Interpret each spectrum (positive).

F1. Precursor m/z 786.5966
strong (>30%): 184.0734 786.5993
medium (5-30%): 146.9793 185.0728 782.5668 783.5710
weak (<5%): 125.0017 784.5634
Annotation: Ion formula C44H85NO8P+; adduct and structure open. Likely class: Glycerophospholipids. Estimated probability 1.00. tR 714 s.

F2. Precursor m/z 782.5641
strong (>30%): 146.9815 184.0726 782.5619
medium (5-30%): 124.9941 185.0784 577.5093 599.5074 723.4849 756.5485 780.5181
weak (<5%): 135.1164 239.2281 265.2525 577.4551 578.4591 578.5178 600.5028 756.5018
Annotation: Peaks explained: 723.4849 C39H73NaO8P+, 146.9815 C2H5NaO4P+. Ion formula C42H82NNaO8P+; adduct and structure open. Likely class: Glycerophospholipids. Estimated probability 0.97. tR 718 s.

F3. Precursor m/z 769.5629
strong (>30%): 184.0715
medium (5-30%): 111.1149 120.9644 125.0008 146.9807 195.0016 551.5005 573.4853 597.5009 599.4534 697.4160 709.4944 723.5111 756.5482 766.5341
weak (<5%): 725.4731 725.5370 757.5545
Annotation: No confident match or formula. tR 718 s.

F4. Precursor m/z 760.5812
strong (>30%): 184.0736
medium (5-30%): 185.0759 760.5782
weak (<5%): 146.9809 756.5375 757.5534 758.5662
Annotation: Likely formula C42H82NO8P ([M+H]+, ion C42H83NO8P+). Likely class: Glycerophospholipids. Estimated probability 0.96. tR 719 s.

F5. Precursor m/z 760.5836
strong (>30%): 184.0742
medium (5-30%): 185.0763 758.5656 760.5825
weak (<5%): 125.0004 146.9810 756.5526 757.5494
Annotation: Likely formula C42H82NO8P ([M+H]+, ion C42H83NO8P+). Likely class: Glycerophospholipids. Estimated probability 0.96. tR 721 s.

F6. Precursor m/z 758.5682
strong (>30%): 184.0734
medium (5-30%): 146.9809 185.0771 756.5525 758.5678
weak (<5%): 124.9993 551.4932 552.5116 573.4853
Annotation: Likely formula C42H80NO8P ([M+H]+, ion C42H81NO8P+). Likely class: Glycerophospholipids. Estimated probability 0.96. tR 746 s.

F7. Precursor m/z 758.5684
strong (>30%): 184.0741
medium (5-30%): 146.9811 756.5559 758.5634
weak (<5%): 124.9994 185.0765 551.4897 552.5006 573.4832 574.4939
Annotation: Likely formula C42H80NO8P ([M+H]+, ion C42H81NO8P+). Likely class: Glycerophospholipids. Estimated probability 0.96. tR 747 s.

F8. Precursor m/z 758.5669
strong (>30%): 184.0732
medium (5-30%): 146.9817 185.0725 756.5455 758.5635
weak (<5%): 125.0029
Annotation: Lipid PC 34:2 (C42H80NO8P, [M+H]+); chains and positions are not fixed. Estimated probability 0.95. tR 778 s.

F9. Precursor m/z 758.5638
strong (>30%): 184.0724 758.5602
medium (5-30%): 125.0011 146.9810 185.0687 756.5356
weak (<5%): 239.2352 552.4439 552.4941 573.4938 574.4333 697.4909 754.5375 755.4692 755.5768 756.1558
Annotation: Lipid PC 34:2 (C42H80NO8P, [M+H]+); chains and positions are not fixed. Estimated probability 0.92. tR 810 s.

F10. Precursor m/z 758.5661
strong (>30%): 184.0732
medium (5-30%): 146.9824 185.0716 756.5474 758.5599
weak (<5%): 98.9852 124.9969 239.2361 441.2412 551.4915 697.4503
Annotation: Peaks explained: 146.9824 C4H4O4P+, 98.9852 H4O4P+. Lipid PC 34:2 (C42H80NO8P, [M+H]+); chains and positions are not fixed. Estimated probability 0.94. tR 812 s.

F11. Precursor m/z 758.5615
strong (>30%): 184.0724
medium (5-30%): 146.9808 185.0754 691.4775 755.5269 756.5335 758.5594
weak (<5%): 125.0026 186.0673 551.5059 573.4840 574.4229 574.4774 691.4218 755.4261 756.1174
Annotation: Peaks explained: 573.4840 C37H65O4+, 551.5059 C35H67O4+. Lipid PC 34:2 (C42H80NO8P, [M+H]+); chains and positions are not fixed. Estimated probability 0.92. tR 842 s.

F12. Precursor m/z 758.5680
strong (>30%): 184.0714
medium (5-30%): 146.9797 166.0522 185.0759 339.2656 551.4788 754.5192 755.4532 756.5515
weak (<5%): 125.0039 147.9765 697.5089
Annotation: Likely formula C42H80NO8P ([M+H]+, ion C42H81NO8P+). Likely class: Glycerophospholipids. Estimated probability 0.93. tR 844 s.

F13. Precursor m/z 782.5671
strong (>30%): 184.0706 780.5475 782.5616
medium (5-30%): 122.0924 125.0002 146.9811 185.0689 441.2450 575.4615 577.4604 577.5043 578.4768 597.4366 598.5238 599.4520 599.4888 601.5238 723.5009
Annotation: Ion formula C42H82NNaO8P+; adduct and structure open. Likely class: Glycerophospholipids. This ion alone may not settle the call. Estimated probability 0.95. tR 864 s.

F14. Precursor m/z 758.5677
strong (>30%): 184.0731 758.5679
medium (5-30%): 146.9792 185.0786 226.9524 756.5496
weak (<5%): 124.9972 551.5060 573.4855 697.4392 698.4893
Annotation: Likely formula C42H80NO8P ([M+H]+, ion C42H81NO8P+). Likely class: Glycerophospholipids. Estimated probability 0.95. tR 879 s.

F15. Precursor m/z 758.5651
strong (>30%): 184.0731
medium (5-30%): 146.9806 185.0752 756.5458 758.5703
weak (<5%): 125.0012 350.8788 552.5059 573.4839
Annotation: Likely formula C42H80NO8P ([M+H]+, ion C42H81NO8P+). Likely class: Glycerophospholipids. Estimated probability 0.94. tR 880 s.

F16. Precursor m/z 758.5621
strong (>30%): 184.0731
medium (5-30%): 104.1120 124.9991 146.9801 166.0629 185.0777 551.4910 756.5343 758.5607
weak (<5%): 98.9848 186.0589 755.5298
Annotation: Main product ions: 124.9991 C2H6O4P+, 98.9848 H4O4P+. Lipid PC 34:2 (C42H80NO8P, [M+H]+); chains and positions are not fixed. Estimated probability 0.94. tR 972 s.

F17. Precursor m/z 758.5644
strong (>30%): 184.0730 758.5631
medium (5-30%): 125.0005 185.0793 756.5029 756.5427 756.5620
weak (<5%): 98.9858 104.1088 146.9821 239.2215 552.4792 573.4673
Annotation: Fragment formulas: 146.9821 C4H4O4P+, 125.0005 C2H6O4P+. Lipid PC 34:2 (C42H80NO8P, [M+H]+); chains and positions are not fixed. Estimated probability 0.94. tR 974 s.

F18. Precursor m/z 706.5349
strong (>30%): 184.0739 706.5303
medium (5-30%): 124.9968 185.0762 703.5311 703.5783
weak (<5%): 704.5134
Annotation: [M+H]+ of PC 30:0, C38H76NO8P (rule-based lipid annotation). Only the total of carbons and double bonds is known. tR 977 s.

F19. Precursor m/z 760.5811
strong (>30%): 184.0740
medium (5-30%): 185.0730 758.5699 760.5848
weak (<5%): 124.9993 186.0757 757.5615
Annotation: Fragments are those of a phosphatidylcholine. Mass fits PC 34:1, C42H82NO8P, as [M+H]+. tR 980 s.

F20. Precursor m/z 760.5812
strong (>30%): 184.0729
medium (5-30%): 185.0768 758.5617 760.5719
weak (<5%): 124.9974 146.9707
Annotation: PC 34:1, C42H82NO8P, [M+H]+; phosphatidylcholine by its class-specific fragments. Only the total of carbons and double bonds is known. tR 982 s.

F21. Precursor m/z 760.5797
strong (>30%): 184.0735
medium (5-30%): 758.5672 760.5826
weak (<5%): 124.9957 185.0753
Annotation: Level 3: PC 34:1 | C42H82NO8P | [M+H]+. Sum composition; the individual chains are not resolved. tR 984 s.

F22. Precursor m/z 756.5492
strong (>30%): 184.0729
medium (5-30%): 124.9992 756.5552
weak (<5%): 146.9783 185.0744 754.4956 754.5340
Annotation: Likely formula C42H78NO8P ([M+H]+, ion C42H79NO8P+). Likely class: Glycerophospholipids. Estimated probability 0.97. tR 984 s.

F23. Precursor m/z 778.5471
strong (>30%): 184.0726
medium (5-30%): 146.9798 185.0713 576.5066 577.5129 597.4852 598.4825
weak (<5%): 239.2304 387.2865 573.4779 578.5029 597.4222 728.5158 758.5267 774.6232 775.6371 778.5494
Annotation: Lipid PC 36:6 (C44H76NO8P, [M+H]+); chains and positions are not fixed. Estimated probability 0.93. tR 984 s.

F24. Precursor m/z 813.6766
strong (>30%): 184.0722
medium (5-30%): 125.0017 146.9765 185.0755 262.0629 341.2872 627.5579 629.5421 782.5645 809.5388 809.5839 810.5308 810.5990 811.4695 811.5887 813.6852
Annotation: Likely formula C47H93N2O6P ([M+H]+, ion C47H94N2O6P+). Likely class: Sphingolipids. Estimated probability 0.90. tR 985 s.

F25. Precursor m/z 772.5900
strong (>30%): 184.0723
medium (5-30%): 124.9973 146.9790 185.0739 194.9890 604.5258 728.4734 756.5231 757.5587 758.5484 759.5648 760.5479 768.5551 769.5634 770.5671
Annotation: Likely formula C43H82NO8P ([M+H]+, ion C43H83NO8P+). Likely class: Glycerophospholipids. Estimated probability 0.93. tR 987 s.

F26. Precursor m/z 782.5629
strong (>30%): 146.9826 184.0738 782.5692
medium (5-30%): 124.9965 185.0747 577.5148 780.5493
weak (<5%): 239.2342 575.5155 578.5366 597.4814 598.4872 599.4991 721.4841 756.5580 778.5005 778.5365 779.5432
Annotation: Ion formula C42H82NNaO8P+; adduct and structure open. Estimated probability 0.97. tR 1006 s.

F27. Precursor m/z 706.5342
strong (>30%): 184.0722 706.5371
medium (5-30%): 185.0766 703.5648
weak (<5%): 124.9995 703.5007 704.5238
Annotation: PC 30:0, C38H76NO8P, [M+H]+; phosphatidylcholine by its class-specific fragments. Only the total of carbons and double bonds is known. tR 1008 s.

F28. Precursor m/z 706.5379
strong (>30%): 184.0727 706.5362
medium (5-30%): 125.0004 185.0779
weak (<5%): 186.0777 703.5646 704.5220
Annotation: [M+H]+ of PC 30:0, C38H76NO8P (rule-based lipid annotation). Sum composition; the individual chains are not resolved. tR 1009 s.

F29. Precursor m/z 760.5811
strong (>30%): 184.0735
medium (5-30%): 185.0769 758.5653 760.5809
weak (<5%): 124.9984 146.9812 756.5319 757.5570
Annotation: Likely formula C42H82NO8P ([M+H]+, ion C42H83NO8P+). Likely class: Glycerophospholipids. Estimated probability 0.95. tR 1013 s.

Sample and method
Organism listed for the study: Mus musculus
Mass spectrometer: maXis 4G
Material: lung tissue
Clinical group: diseased lung
Dataset: Subset of metabolome from diseased human lung for protocol example
Keywords: diseased human lung metabolome
